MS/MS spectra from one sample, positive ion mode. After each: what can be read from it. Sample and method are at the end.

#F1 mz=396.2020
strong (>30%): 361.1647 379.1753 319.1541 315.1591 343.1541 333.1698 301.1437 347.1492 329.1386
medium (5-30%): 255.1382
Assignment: Likely formula C20H26O7 ([M+NH4]+, ion C20H30NO7+). Estimated probability 0.98. RT 6.7 min.
Peaks: 255.1382 C17H19O2+ | 301.1437 C18H21O4+ loss of C2H9NO3 | 315.1591 C19H23O4+ loss of CH7NO3 | 319.1541 C18H23O5+ loss of C2H7NO2 | 329.1386 C19H21O5+ loss of CH9NO2 | 333.1698 C19H25O5+ loss of CH5NO2 | 343.1541 C20H23O5+ loss of 2 H2O + NH3 | 347.1492 C19H23O6+ loss of CH7NO | 361.1647 C20H25O6+ loss of H2O + NH3 | 379.1753 C20H27O7+ loss of NH3

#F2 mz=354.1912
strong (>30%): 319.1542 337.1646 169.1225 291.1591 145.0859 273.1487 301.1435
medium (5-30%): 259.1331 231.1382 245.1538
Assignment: Likely formula C18H24O6 ([M+NH4]+, ion C18H28NO6+). Estimated probability 0.99. RT 6.7 min.
Peaks: 145.0859 C7H13O3+ | 169.1225 C10H17O2+ | 231.1382 C15H19O2+ | 245.1538 C16H21O2+ | 259.1331 C16H19O3+ loss of C2H9NO3 | 273.1487 C17H21O3+ loss of CH7NO3 | 291.1591 C17H23O4+ loss of CH5NO2 | 301.1435 C18H21O4+ loss of 2 H2O + NH3 | 319.1542 C18H23O5+ loss of H2O + NH3 | 337.1646 C18H25O6+ loss of NH3

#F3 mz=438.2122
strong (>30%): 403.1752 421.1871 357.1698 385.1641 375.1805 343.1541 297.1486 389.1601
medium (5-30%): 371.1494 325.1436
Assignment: Likely formula C22H28O8 ([M+NH4]+, ion C22H32NO8+). Estimated probability 0.97. RT 6.7 min.
Peaks: 297.1486 C19H21O3+ | 325.1436 C20H21O4+ | 343.1541 C20H23O5+ loss of C2H9NO3 | 357.1698 C21H25O5+ loss of CH7NO3 | 371.1494 C21H23O6+ loss of CH9NO2 | 375.1805 C21H27O6+ loss of CH5NO2 | 385.1641 C22H25O6+ loss of 2 H2O + NH3 | 389.1601 C21H25O7+ loss of CH7NO | 403.1752 C22H27O7+ loss of H2O + NH3 | 421.1871 C22H29O8+ loss of NH3

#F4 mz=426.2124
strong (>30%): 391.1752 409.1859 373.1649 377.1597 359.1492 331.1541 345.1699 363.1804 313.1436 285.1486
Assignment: Likely formula C21H28O8 ([M+NH4]+, ion C21H32NO8+). Estimated probability 0.95. RT 6.7 min.
Peaks: 285.1486 C18H21O3+ | 313.1436 C19H21O4+ | 331.1541 C19H23O5+ loss of C2H9NO3 | 345.1699 C20H25O5+ loss of CH7NO3 | 359.1492 C20H23O6+ loss of CH9NO2 | 363.1804 C20H27O6+ loss of CH5NO2 | 373.1649 C21H25O6+ loss of 2 H2O + NH3 | 377.1597 C20H25O7+ loss of CH7NO | 391.1752 C21H27O7+ loss of H2O + NH3 | 409.1859 C21H29O8+ loss of NH3

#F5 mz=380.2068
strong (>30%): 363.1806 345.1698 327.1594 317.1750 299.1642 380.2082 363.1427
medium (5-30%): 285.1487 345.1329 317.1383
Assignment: Likely formula C20H26O6 ([M+NH4]+, ion C20H30NO6+). Estimated probability 0.96. RT 6.7 min.
Peaks: 285.1487 C18H21O3+ loss of C2H9NO3 | 299.1642 C19H23O3+ loss of CH7NO3 | 317.1383 C18H21O5+ loss of C2H9NO | 317.1750 C19H25O4+ loss of CH5NO2 | 327.1594 C20H23O4+ loss of 2 H2O + NH3 | 345.1698 C20H25O5+ loss of H2O + NH3 | 363.1806 C20H27O6+ loss of NH3 | 380.2082 precursor

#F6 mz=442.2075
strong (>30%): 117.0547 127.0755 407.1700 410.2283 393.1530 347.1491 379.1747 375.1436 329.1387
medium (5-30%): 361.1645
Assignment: Likely formula C21H28O9 ([M+NH4]+, ion C21H32NO9+). Estimated probability 0.97. RT 6.7 min.
Peaks: 117.0547 C5H9O3+ | 127.0755 C7H11O2+ | 329.1387 C19H21O5+ | 347.1491 C19H23O6+ loss of C2H9NO3 | 361.1645 C20H25O6+ loss of CH7NO3 | 375.1436 C20H23O7+ loss of CH9NO2 | 379.1747 C20H27O7+ loss of CH5NO2 | 407.1700 C21H27O8+ loss of H2O + NH3

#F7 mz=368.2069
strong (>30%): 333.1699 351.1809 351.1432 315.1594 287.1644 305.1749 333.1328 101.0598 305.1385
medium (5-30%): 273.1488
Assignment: Likely formula C19H26O6 ([M+NH4]+, ion C19H30NO6+). Estimated probability 0.97. RT 6.7 min.
Peaks: 101.0598 C5H9O2+ | 273.1488 C17H21O3+ loss of C2H9NO3 | 287.1644 C18H23O3+ loss of CH7NO3 | 305.1385 C17H21O5+ loss of C2H9NO | 305.1749 C18H25O4+ loss of CH5NO2 | 315.1594 C19H23O4+ loss of 2 H2O + NH3 | 333.1699 C19H25O5+ loss of H2O + NH3 | 351.1809 C19H27O6+ loss of NH3

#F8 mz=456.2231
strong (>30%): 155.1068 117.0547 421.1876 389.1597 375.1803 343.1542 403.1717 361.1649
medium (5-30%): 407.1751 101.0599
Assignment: Likely formula C22H30O9 ([M+NH4]+, ion C22H34NO9+). Estimated probability 0.90. RT 6.7 min.
Peaks: 101.0599 C5H9O2+ | 117.0547 C5H9O3+ | 155.1068 C9H15O2+ | 343.1542 C20H23O5+ | 361.1649 C20H25O6+ loss of C2H9NO3 | 375.1803 C21H27O6+ loss of CH7NO3 | 389.1597 C21H25O7+ loss of CH9NO2

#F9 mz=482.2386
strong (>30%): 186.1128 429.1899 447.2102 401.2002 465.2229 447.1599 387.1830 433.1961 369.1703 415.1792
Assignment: The ion is C24H36NO9+. Estimated probability 0.99. RT 6.7 min.
Peaks: 186.1128 C9H16NO3+ | 369.1703 C22H25O5+ | 429.1899 C24H29O7+ loss of 2 H2O + NH3

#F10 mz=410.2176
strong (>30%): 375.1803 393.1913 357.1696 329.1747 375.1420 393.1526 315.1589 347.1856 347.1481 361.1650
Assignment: Likely formula C21H28O7 ([M+NH4]+, ion C21H32NO7+). Estimated probability 0.98. RT 6.8 min.
Peaks: 315.1589 C19H23O4+ loss of C2H9NO3 | 329.1747 C20H25O4+ loss of CH7NO3 | 347.1856 C20H27O5+ loss of CH5NO2 | 357.1696 C21H25O5+ loss of 2 H2O + NH3 | 361.1650 C20H25O6+ loss of CH7NO | 375.1803 C21H27O6+ loss of H2O + NH3 | 393.1913 C21H29O7+ loss of NH3

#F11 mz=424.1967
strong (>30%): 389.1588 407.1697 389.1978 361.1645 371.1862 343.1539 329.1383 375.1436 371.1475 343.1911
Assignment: Likely formula C21H26O8 ([M+NH4]+, ion C21H30NO8+). Estimated probability 0.94. RT 6.8 min.
Peaks: 329.1383 C19H21O5+ loss of C2H9NO3 | 343.1539 C20H23O5+ loss of CH7NO3 | 361.1645 C20H25O6+ loss of CH5NO2 | 375.1436 C20H23O7+ loss of CH7NO | 389.1588 C21H25O7+ loss of H2O + NH3 | 407.1697 C21H27O8+ loss of NH3

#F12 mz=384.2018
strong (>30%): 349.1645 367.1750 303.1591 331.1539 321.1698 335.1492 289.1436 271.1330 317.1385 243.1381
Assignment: Likely formula C19H26O7 ([M+NH4]+, ion C19H30NO7+). Estimated probability 0.98. RT 6.8 min.
Peaks: 243.1381 C16H19O2+ | 271.1330 C17H19O3+ | 289.1436 C17H21O4+ loss of C2H9NO3 | 303.1591 C18H23O4+ loss of CH7NO3 | 317.1385 C18H21O5+ loss of CH9NO2 | 321.1698 C18H25O5+ loss of CH5NO2 | 331.1539 C19H23O5+ loss of 2 H2O + NH3 | 335.1492 C18H23O6+ loss of CH7NO | 349.1645 C19H25O6+ loss of H2O + NH3 | 367.1750 C19H27O7+ loss of NH3

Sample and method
Source given for the study: Ocean Environmental Samples
Instrument: Q Exactive
Method: Q Exactive
Data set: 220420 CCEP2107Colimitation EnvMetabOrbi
Keywords: Ocean
